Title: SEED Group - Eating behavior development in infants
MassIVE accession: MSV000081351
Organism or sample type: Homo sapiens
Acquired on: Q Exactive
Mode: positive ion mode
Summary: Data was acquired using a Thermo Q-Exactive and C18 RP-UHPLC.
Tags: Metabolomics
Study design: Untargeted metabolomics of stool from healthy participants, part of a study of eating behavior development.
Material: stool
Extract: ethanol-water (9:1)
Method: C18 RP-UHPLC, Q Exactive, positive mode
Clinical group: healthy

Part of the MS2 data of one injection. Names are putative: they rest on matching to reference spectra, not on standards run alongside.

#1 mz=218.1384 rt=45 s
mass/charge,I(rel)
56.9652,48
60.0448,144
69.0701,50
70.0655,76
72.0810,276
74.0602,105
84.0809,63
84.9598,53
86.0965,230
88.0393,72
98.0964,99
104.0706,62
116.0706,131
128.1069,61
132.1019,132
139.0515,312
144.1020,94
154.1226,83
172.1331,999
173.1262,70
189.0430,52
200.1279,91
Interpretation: Ion formula C10H20NO4+; adduct and structure open. Class: Carboxylic acids and derivatives. Estimated probability 1.00.
Annotated peaks: 60.0448 C2H6NO+ | 69.0701 C5H9+ | 70.0655 C4H8N+ | 72.0810 C4H10N+ | 74.0602 C3H8NO+ | 84.0809 C5H10N+ | 86.0965 C5H12N+ | 88.0393 C3H6NO2+ | 98.0964 C6H12N+ | 104.0706 C4H10NO2+ | 116.0706 C5H10NO2+ | 128.1069 C7H14NO+ (C3H6O3 lost) | 132.1019 C6H14NO2+ (C4H6O2 lost) | 144.1020 C7H14NO2+ (C3H6O2 lost) | 154.1226 C9H16NO+ (CH2O2 + H2O lost) | 172.1331 C9H18NO2+ (CH2O2 lost) | 200.1279 C10H18NO3+ (H2O lost)

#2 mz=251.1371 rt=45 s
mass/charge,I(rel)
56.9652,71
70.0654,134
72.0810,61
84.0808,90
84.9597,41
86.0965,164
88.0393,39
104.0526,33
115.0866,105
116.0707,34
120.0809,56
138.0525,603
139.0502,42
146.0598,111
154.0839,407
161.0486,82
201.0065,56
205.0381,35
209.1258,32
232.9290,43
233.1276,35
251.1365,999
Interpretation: Ion C11H20N2NaO3+, likely [M+Na]+ of C11H20N2O3; structure open. Estimated probability 0.93.
Annotated peaks: 70.0654 C4H8N+ | 72.0810 C4H10N+ | 84.0808 C5H10N+ | 86.0965 C5H12N+ | 88.0393 C3H6NO2+ | 115.0866 C5H11N2O+ | 116.0707 C5H10NO2+ | 120.0809 C8H10N+ | 138.0525 C5H9NNaO2+ | 139.0502 C6H7N2O2+ | 146.0598 C9H8NO+ | 154.0839 C6H13NNaO2+ (C5H7NO lost) | 209.1258 C9H18N2NaO2+ (C2H2O lost) | 251.1365 C11H20N2NaO3+ (precursor)

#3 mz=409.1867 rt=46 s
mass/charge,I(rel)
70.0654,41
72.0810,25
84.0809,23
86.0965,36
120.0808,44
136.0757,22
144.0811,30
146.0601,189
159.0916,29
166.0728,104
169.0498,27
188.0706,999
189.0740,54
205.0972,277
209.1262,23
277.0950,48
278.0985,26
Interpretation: Ion formula C22H25N4O4+; adduct and structure open. Class: Indoles and derivatives. Estimated probability 0.99.
Annotated peaks: 70.0654 C4H8N+ | 120.0808 C8H10N+ | 146.0601 C9H8NO+ | 166.0728 C8H10N2O2+• | 188.0706 C11H10NO2+ | 205.0972 C11H13N2O2+
Chance of each structure for C11H12N2O2 [2M+H]+: Tryptophan, NC(Cc1c[nH]c2ccccc12)C(=O)O, p=30% | other, p=70%

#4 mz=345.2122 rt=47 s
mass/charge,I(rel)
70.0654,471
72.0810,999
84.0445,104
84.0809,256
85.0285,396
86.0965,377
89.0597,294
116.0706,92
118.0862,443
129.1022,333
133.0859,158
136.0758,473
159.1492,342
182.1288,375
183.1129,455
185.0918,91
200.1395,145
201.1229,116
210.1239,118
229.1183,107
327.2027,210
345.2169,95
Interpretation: Ion C15H29N4O5+, likely [M+H]+ of C15H28N4O5; structure open. Estimated probability 0.94.
Annotated peaks: 70.0654 C4H8N+ | 72.0810 C4H10N+ | 84.0445 C4H6NO+ | 84.0809 C5H10N+ | 85.0285 C4H5O2+ | 86.0965 C5H12N+ | 89.0597 C4H9O2+ | 116.0706 C5H10NO2+ | 118.0862 C5H12NO2+ | 129.1022 C6H13N2O+ | 136.0758 C8H10NO+ | 159.1492 C8H19N2O+ | 182.1288 C9H16N3O+ | 183.1129 C9H15N2O2+ | 185.0918 C8H13N2O3+ | 200.1395 C9H18N3O2+ | 201.1229 C9H17N2O3+ | 210.1239 C10H16N3O2+ | 229.1183 C10H17N2O4+ | 327.2027 C15H27N4O4+ (H2O lost) | 345.2169 C15H29N4O5+ (precursor)
Chance of each structure for C15H28N4O5 [M+H]+: Gln-Val-Val, CC(C)C(NC(=O)C(NC(=O)C(N)CCC(N)=O)C(C)C)C(=O)O, p=10% | other, p=90%

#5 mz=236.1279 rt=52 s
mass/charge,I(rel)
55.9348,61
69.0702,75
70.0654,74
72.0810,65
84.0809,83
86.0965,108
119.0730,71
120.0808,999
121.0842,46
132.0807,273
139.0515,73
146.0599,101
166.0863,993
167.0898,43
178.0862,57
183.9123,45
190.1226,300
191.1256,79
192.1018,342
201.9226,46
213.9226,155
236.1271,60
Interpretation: Ion C13H18NO3+, likely [M+H]+ of C13H17NO3; structure open. Estimated probability 0.96.
Annotated peaks: 69.0702 C5H9+ | 70.0654 C4H8N+ | 72.0810 C4H10N+ | 84.0809 C5H10N+ | 86.0965 C5H12N+ | 120.0808 C8H10N+ | 132.0807 C9H10N+ | 146.0599 C9H8NO+ (C4H10O2 lost) | 166.0863 C9H12NO2+ (C4H6O lost) | 178.0862 C10H12NO2+ (C3H6O lost) | 190.1226 C12H16NO+ (CH2O2 lost) | 192.1018 C11H14NO2+ (C2H4O lost) | 236.1271 C13H18NO3+ (precursor)
Chance of each structure for C13H17NO3 [M+H]+: Phe-C4:0, CCCC(=O)NC(Cc1ccccc1)C(=O)O, p=9% | 2-(2-methylpropanoylamino)-3-phenylpropanoic acid, CC(C)C(=O)NC(Cc1ccccc1)C(=O)O, p=5% | 2-(3-oxobutylamino)-3-phenylpropanoic acid, CC(=O)CCNC(Cc1ccccc1)C(=O)O, p=4% | other, p=82%

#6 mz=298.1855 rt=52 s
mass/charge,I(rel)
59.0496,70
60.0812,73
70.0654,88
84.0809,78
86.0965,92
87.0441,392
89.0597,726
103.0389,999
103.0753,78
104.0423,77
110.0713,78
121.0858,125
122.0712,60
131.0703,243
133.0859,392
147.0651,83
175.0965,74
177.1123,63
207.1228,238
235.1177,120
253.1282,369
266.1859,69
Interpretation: Ion C12H28NO7+, likely [M+NH4]+ of C12H24O7; structure open. Class: Carboxylic acids and derivatives. Estimated probability 0.94.
Annotated peaks: 59.0496 C3H7O+ | 87.0441 C4H7O2+ | 89.0597 C4H9O2+ | 103.0389 C4H7O3+ | 103.0753 C5H11O2+ | 131.0703 C6H11O3+ | 147.0651 C6H11O4+ | 177.1123 C8H17O4+ | 207.1228 C9H19O5+ (C3H9NO2 lost) | 235.1177 C10H19O6+ (C2H9NO lost) | 253.1282 C10H21O7+ (C2H7N lost)
Chance of each structure for C12H24O7 [M+NH4]+: CCOC(=O)COCCOCCOCCOCCO, p=48% | other, p=52%

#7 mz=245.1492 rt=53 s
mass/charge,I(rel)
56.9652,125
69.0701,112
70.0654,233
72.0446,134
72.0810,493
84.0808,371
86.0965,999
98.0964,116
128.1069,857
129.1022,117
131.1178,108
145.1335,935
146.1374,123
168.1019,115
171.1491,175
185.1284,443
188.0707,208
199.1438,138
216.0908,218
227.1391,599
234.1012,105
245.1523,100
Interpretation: Ion C11H21N2O4+, likely [M+H]+ of C11H20N2O4; structure open. Estimated probability 0.95.
Annotated peaks: 69.0701 C5H9+ | 70.0654 C4H8N+ | 72.0446 C3H6NO+ | 72.0810 C4H10N+ | 84.0808 C5H10N+ | 86.0965 C5H12N+ | 98.0964 C6H12N+ | 128.1069 C7H14NO+ | 129.1022 C6H13N2O+ | 131.1178 C6H15N2O+ | 145.1335 C7H17N2O+ | 168.1019 C9H14NO2+ (C2H7NO2 lost) | 171.1491 C9H19N2O+ (C2H2O3 lost) | 185.1284 C9H17N2O2+ (C2H4O2 lost) | 199.1438 C10H19N2O2+ (CH2O2 lost) | 227.1391 C11H19N2O3+ (H2O lost) | 245.1523 C11H21N2O4+ (precursor)
Chance of each structure for C11H20N2O4 [M+H]+: CC(=O)NCCCCCNC(=O)CCC(=O)O (in silico), p=20% | other, p=80%

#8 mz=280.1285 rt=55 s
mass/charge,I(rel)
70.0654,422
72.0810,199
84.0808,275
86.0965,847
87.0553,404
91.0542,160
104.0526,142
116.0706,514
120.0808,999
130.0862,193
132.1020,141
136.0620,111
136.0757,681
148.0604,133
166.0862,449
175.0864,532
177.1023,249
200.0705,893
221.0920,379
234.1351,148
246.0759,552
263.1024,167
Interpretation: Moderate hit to asparaginyl-phenylalanine, NC(=O)CC(N)C(=O)NC(Cc1ccccc1)C(=O)O; C13H17N3O4 as [M+H]+. The formula is firmer than the structure. (Carboxylic acids and derivatives).
Annotated peaks: 70.0654 C4H8N+ | 72.0810 C4H10N+ | 84.0808 C5H10N+ | 86.0965 C5H12N+ | 87.0553 C3H7N2O+ | 91.0542 C7H7+ | 120.0808 C8H10N+ | 130.0862 C6H12NO2+ | 166.0862 C9H12NO2+ | 175.0864 C10H11N2O+ | 177.1023 C10H13N2O+ | 200.0705 C12H10NO2+ (CH8N2O2 lost) | 221.0920 C11H13N2O3+ (C2H5NO lost) | 263.1024 C13H15N2O4+ (NH3 lost)

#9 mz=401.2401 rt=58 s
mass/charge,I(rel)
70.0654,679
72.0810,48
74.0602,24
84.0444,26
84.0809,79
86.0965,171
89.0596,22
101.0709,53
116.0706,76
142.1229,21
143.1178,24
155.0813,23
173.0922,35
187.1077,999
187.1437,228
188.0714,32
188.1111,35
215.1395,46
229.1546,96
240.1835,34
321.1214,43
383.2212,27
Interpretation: Ion C18H33N4O6+, likely [M+H]+ of C18H32N4O6; structure open. Class: Polypeptides. Estimated probability 0.97.
Annotated peaks: 70.0654 C4H8N+ | 72.0810 C4H10N+ | 84.0809 C5H10N+ | 86.0965 C5H12N+ | 101.0709 C4H9N2O+ | 116.0706 C5H10NO2+ | 187.1077 C8H15N2O3+ | 187.1437 C9H19N2O2+ | 215.1395 C10H19N2O3+ | 229.1546 C11H21N2O3+
Chance of each structure for C18H32N4O6 [M+H]+: CCC(C)C(NC(=O)C(N)C(C)O)C(=O)N1CCCC1C(=O)NC(C)C(=O)O (in silico), p=8% | CC(C)CC(NC(=O)C(N)C(C)O)C(=O)N1CCCC1C(=O)NC(C)C(=O)O (in silico), p=6% | other, p=86%

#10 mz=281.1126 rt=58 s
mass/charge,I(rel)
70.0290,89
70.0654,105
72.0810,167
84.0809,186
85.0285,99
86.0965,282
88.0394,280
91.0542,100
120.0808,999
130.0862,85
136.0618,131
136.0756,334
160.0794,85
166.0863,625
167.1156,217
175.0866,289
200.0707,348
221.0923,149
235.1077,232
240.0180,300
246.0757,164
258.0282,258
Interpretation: [M+H]+ of C13H16N2O5. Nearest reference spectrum Asp-Phe, NC(CC(=O)O)C(O)=NC(Cc1ccccc1)C(=O)O; the fit is partial, so an isomer is as likely.
Annotated peaks: 70.0290 C3H4NO+ | 88.0394 C3H6NO2+ | 91.0542 C7H7+ | 120.0808 C8H10N+ | 166.0863 C9H12NO2+ | 175.0866 C10H11N2O+ | 200.0707 C12H10NO2+ (CH7NO3 lost) | 221.0923 C11H13N2O3+ (C2H4O2 lost) | 235.1077 C12H15N2O3+ (CH2O2 lost) | 246.0757 C13H12NO4+ (H2O + NH3 lost)

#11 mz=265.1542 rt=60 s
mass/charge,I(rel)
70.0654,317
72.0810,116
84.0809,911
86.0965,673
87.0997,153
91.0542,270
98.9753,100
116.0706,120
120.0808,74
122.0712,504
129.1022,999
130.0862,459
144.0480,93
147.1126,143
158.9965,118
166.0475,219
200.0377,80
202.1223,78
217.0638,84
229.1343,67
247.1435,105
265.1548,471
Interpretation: Ion C14H21N2O3+, likely [M+H]+ of C14H20N2O3; structure open. Class: Carboxylic acids and derivatives. Estimated probability 0.95.
Annotated peaks: 70.0654 C4H8N+ | 72.0810 C4H10N+ | 84.0809 C5H10N+ | 86.0965 C5H12N+ | 91.0542 C7H7+ | 116.0706 C5H10NO2+ | 120.0808 C8H10N+ | 129.1022 C6H13N2O+ | 130.0862 C6H12NO2+ | 147.1126 C6H15N2O2+ | 202.1223 C13H16NO+ (CH5NO2 lost) | 229.1343 C14H17N2O+ (2 H2O lost) | 247.1435 C14H19N2O2+ (H2O lost) | 265.1548 C14H21N2O3+ (precursor)

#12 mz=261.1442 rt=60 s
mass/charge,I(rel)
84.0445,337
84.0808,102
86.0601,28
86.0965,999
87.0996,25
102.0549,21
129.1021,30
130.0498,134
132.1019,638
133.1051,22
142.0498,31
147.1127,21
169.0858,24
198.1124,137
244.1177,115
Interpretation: [M+H]+ of gamma-Glutamylleucine (C11H20N2O5); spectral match. CC(C)CC(NC(=O)CCC(N)C(=O)O)C(=O)O A positional isomer or stereoisomer could give the same spectrum. Compound class: Organic acids and derivatives / Carboxylic acids and derivatives.
Annotated peaks: 84.0445 C4H6NO+ | 86.0601 C4H8NO+ | 86.0965 C5H12N+ | 102.0549 C4H8NO2+ | 130.0498 C5H8NO3+ | 132.1019 C6H14NO2+ | 142.0498 C6H8NO3+ | 169.0858 C9H13O3+ (C2H8N2O2 lost) | 198.1124 C10H16NO3+ (CH5NO2 lost) | 244.1177 C11H18NO5+ (NH3 lost)

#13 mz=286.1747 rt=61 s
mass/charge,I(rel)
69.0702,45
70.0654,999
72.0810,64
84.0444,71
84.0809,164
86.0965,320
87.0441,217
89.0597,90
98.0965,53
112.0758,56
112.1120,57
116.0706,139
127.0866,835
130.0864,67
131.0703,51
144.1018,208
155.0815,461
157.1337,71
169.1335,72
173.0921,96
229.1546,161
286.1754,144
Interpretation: Ion C13H24N3O4+, likely [M+H]+ of C13H23N3O4; structure open. Estimated probability 0.74.
Annotated peaks: 69.0702 C5H9+ | 70.0654 C4H8N+ | 72.0810 C4H10N+ | 84.0444 C4H6NO+ | 84.0809 C5H10N+ | 86.0965 C5H12N+ | 87.0441 C4H7O2+ | 89.0597 C4H9O2+ | 98.0965 C6H12N+ | 112.0758 C6H10NO+ | 112.1120 C7H14N+ | 116.0706 C5H10NO2+ | 127.0866 C6H11N2O+ | 130.0864 C6H12NO2+ | 131.0703 C6H11O3+ | 144.1018 C7H14NO2+ | 155.0815 C7H11N2O2+ | 157.1337 C8H17N2O+ | 169.1335 C9H17N2O+ | 173.0921 C7H13N2O3+ | 229.1546 C11H21N2O3+ (C2H3NO lost) | 286.1754 C13H24N3O4+ (precursor)

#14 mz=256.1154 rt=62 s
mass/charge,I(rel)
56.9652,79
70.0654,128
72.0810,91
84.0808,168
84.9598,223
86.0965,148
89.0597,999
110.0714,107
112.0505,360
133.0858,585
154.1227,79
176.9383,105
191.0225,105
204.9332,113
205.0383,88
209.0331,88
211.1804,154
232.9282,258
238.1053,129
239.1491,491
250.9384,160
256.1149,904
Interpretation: Ion C10H19NNaO5+, likely [M+Na]+ of C10H19NO5; structure open. Estimated probability 0.93.
Annotated peaks: 70.0654 C4H8N+ | 72.0810 C4H10N+ | 84.0808 C5H10N+ | 86.0965 C5H12N+ | 89.0597 C4H9O2+ | 154.1227 C9H16NO+ | 238.1053 C10H17NNaO4+ (H2O lost) | 256.1149 C10H19NNaO5+ (precursor)
Chance of each structure for C10H19NO5 [M+Na]+: Hopantenic acid, CC(C)(CO)C(O)C(=O)NCCCC(=O)O, p=28% | CC(CNC(=O)C(O)C(C)(C)CO)C(=O)O, p=8% | other, p=64%

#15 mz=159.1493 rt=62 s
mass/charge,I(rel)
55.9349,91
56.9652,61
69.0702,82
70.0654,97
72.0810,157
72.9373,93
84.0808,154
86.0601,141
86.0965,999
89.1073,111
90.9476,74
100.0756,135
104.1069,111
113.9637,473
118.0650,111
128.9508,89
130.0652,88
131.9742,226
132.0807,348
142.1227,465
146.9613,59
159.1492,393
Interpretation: Ion formula C8H19N2O+; adduct and structure open. Class: Carboxylic acids and derivatives. Possibly formed in the source. Estimated probability 1.00.
Annotated peaks: 69.0702 C5H9+ (C3H10N2O lost) | 70.0654 C4H8N+ (C4H11NO lost) | 72.0810 C4H10N+ (C4H9NO lost) | 84.0808 C5H10N+ (C3H9NO lost) | 86.0601 C4H8NO+ (C4H11N lost) | 86.0965 C5H12N+ (C3H7NO lost) | 89.1073 C4H13N2+ (C4H6O lost) | 100.0756 C5H10NO+ (C3H9N lost) | 104.1069 C5H14NO+ (C3H5N lost) | 142.1227 C8H16NO+ (NH3 lost) | 159.1492 C8H19N2O+ (precursor)

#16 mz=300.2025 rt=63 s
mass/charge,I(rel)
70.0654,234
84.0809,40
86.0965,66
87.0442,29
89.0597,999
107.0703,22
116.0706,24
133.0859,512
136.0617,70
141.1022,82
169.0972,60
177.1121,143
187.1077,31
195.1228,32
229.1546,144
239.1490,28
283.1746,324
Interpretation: Ion formula C12H30NO7+; adduct and structure open. Class: Organooxygen compounds. Estimated probability 1.00.
Annotated peaks: 89.0597 C4H9O2+ | 283.1746 C12H27O7+ (NH3 lost)

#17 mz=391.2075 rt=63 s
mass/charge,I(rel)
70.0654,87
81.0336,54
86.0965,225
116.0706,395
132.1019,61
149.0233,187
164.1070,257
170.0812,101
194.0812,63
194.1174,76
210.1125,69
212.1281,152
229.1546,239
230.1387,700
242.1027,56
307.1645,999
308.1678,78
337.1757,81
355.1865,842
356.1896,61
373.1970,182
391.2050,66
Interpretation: Ion C17H31N2O8+, likely [M+H]+ of C17H30N2O8; structure open. Class: Carboxylic acids and derivatives. Estimated probability 0.98.
Annotated peaks: 70.0654 C4H8N+ | 81.0336 C5H5O+ | 86.0965 C5H12N+ | 116.0706 C5H10NO2+ | 132.1019 C6H14NO2+ | 149.0233 C8H5O3+ | 164.1070 C10H14NO+ | 170.0812 C8H12NO3+ | 194.0812 C10H12NO3+ | 194.1174 C11H16NO2+ | 210.1125 C11H16NO3+ | 212.1281 C11H18NO3+ | 229.1546 C11H21N2O3+ | 230.1387 C11H20NO4+ | 242.1027 C11H16NO5+ | 307.1645 C16H23N2O4+ (CH8O4 lost) | 337.1757 C17H25N2O5+ (3 H2O lost) | 355.1865 C17H27N2O6+ (2 H2O lost) | 373.1970 C17H29N2O7+ (H2O lost) | 391.2050 C17H31N2O8+ (precursor)
Chance of each structure for C17H30N2O8 [M+H]+: CC(C)CC(NCC(=O)C(O)C(O)C(O)CO)C(=O)N1CCCC1C(=O)O (in silico), p=15% | other, p=85%

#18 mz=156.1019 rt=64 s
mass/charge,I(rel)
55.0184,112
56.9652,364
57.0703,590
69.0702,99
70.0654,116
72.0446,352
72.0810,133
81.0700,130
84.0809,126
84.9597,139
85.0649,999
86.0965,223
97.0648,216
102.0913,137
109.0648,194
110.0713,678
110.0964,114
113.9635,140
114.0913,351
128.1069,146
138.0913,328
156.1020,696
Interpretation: Ion formula C8H14NO2+; adduct and structure open. Estimated probability 0.99.
Annotated peaks: 55.0184 C3H3O+ | 57.0703 C4H9+ (C4H5NO2 lost) | 69.0702 C5H9+ (C3H5NO2 lost) | 70.0654 C4H8N+ (C4H6O2 lost) | 72.0446 C3H6NO+ (C5H8O lost) | 72.0810 C4H10N+ (C4H4O2 lost) | 81.0700 C6H9+ (C2H5NO2 lost) | 84.0809 C5H10N+ (C3H4O2 lost) | 85.0649 C5H9O+ (C3H5NO lost) | 86.0965 C5H12N+ (C3H2O2 lost) | 97.0648 C6H9O+ (C2H5NO lost) | 102.0913 C5H12NO+ (C3H2O lost) | 109.0648 C7H9O+ (CH5NO lost) | 110.0964 C7H12N+ (CH2O2 lost) | 114.0913 C6H12NO+ (C2H2O lost) | 128.1069 C7H14NO+ (CO lost) | 138.0913 C8H12NO+ (H2O lost) | 156.1020 C8H14NO2+ (precursor)

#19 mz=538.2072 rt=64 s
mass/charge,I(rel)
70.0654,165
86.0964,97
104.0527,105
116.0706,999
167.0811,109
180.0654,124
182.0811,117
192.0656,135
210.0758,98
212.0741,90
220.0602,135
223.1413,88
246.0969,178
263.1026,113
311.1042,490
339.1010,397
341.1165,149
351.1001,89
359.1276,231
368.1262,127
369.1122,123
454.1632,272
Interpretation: Ion C21H36N3O11S+, likely [M+H]+ of C21H35N3O11S; structure open. Estimated probability 0.92.
Annotated peaks: 70.0654 C4H8N+ | 86.0964 C5H12N+ | 104.0527 C4H10NS+ | 116.0706 C5H10NO2+ | 167.0811 C8H11N2O2+ | 180.0654 C9H10NO3+ | 182.0811 C9H12NO3+ | 192.0656 C10H10NO3+ | 210.0758 C10H12NO4+ | 212.0741 C10H14NO2S+ | 220.0602 C11H10NO4+ | 246.0969 C10H16NO6+ | 263.1026 C13H15N2O4+ | 341.1165 C15H21N2O5S+ | 359.1276 C15H23N2O6S+ | 369.1122 C12H21N2O11+ | 454.1632 C20H28N3O7S+ (CH8O4 lost)
Chance of each structure for C21H35N3O11S [M+H]+: CSCCC(NC(=O)C(CCC(=O)O)NCC(=O)C(O)C(O)C(O)CO)C(=O)N1CCCC1C(=O)O (in silico), p=21% | other, p=79%

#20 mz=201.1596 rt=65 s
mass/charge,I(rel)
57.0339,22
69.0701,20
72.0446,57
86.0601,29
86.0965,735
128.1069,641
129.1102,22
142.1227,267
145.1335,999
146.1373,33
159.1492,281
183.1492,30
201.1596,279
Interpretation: [M+H]+ of C10H20N2O2; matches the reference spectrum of C(CCCNC(C)=O)CNC(=O)CC.
Annotated peaks: 57.0339 C3H5O+ | 69.0701 C5H9+ | 72.0446 C3H6NO+ | 86.0601 C4H8NO+ | 86.0965 C5H12N+ | 128.1069 C7H14NO+ (C3H7NO lost) | 142.1227 C8H16NO+ (piece *CCCCCNC(=O)CC) | 145.1335 C7H17N2O+ (piece *NCCCCCNC(C)=O) | 159.1492 C8H19N2O+ (C2H2O lost) | 183.1492 C10H19N2O+ (H2O lost) | 201.1596 C10H21N2O2+ (precursor)

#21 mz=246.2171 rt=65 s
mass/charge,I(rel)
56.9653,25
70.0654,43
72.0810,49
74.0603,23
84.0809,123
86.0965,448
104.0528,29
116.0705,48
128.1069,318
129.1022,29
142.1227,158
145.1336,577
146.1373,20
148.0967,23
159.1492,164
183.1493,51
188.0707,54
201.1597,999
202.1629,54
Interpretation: Ion formula C12H28N3O2+; adduct and structure open. Estimated probability 1.00.
Annotated peaks: 70.0654 C4H8N+ | 72.0810 C4H10N+ | 84.0809 C5H10N+ | 86.0965 C5H12N+ | 116.0705 C5H10NO2+ | 128.1069 C7H14NO+ | 142.1227 C8H16NO+ | 145.1336 C7H17N2O+ | 159.1492 C8H19N2O+ (C4H9NO lost) | 183.1493 C10H19N2O+ (C2H9NO lost) | 201.1597 C10H21N2O2+ (C2H7N lost)

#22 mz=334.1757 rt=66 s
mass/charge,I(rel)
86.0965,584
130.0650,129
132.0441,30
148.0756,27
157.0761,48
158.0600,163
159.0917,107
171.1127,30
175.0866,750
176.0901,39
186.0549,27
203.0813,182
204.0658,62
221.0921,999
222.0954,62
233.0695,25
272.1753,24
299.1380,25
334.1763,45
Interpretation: Ion C17H24N3O4+, likely [M+H]+ of C17H23N3O4; structure open. Class: Carboxylic acids and derivatives. Estimated probability 0.97.
Annotated peaks: 86.0965 C5H12N+ | 130.0650 C9H8N+ | 157.0761 C10H9N2+ | 158.0600 C10H8NO+ | 159.0917 C10H11N2+ | 175.0866 C10H11N2O+ | 203.0813 C11H11N2O2+ | 204.0658 C11H10NO3+ | 221.0921 C11H13N2O3+ | 334.1763 C17H24N3O4+ (precursor)
Chance of each structure for C17H23N3O4 [M+H]+: CC(C)CC(N)C(=O)NC(CC1C(=O)Nc2ccccc21)C(=O)O (in silico), p=11% | other, p=89%

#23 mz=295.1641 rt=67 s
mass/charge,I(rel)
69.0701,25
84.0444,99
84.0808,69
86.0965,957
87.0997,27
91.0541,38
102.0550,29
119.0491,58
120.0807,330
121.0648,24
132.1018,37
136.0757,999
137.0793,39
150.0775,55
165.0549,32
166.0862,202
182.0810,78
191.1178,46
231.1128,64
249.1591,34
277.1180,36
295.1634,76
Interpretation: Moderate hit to H-Tyr-Leu-OH, CC(C)CC(NC(=O)C(N)Cc1ccc(O)cc1)C(=O)O; C15H22N2O4 as [M+H]+. The formula is firmer than the structure. Compound class: Organic acids and derivatives / Carboxylic acids and derivatives.
Annotated peaks: 84.0444 C4H6NO+ | 84.0808 C5H10N+ | 86.0965 C5H12N+ | 91.0541 C7H7+ | 119.0491 C8H7O+ | 120.0807 C8H10N+ | 121.0648 C8H9O+ | 132.1018 C6H14NO2+ | 136.0757 C8H10NO+ | 166.0862 C9H12NO2+ | 249.1591 C14H21N2O2+ (CH2O2 lost) | 295.1634 C15H23N2O4+ (precursor)

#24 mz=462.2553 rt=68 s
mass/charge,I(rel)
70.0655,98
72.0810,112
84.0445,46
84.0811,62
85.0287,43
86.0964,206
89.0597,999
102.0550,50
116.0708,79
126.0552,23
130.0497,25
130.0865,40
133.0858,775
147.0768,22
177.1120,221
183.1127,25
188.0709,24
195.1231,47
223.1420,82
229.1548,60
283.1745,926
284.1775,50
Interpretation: Ion formula C18H40NO12+; adduct and structure open. Estimated probability 0.99.
Annotated peaks: 85.0287 C4H5O2+ | 89.0597 C4H9O2+ | 177.1120 C8H17O4+ | 195.1231 C8H19O5+ | 283.1745 C12H27O7+

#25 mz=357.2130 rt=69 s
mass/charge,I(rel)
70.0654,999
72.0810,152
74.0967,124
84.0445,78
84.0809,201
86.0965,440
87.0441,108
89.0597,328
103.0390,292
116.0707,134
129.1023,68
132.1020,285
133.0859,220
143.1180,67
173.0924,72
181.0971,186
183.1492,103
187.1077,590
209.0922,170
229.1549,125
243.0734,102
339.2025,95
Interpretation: Ion C16H29N4O5+, likely [M+H]+ of C16H28N4O5; structure open. Estimated probability 0.94.
Annotated peaks: 70.0654 C4H8N+ | 72.0810 C4H10N+ | 74.0967 C4H12N+ | 84.0445 C4H6NO+ | 84.0809 C5H10N+ | 86.0965 C5H12N+ | 87.0441 C4H7O2+ | 89.0597 C4H9O2+ | 103.0390 C4H7O3+ | 116.0707 C5H10NO2+ | 129.1023 C6H13N2O+ | 132.1020 C6H14NO2+ | 143.1180 C7H15N2O+ | 173.0924 C7H13N2O3+ | 181.0971 C9H13N2O2+ | 183.1492 C10H19N2O+ | 187.1077 C8H15N2O3+ | 209.0922 C10H13N2O3+ | 229.1549 C11H21N2O3+ | 243.0734 C8H11N4O5+ | 339.2025 C16H27N4O4+ (H2O lost)
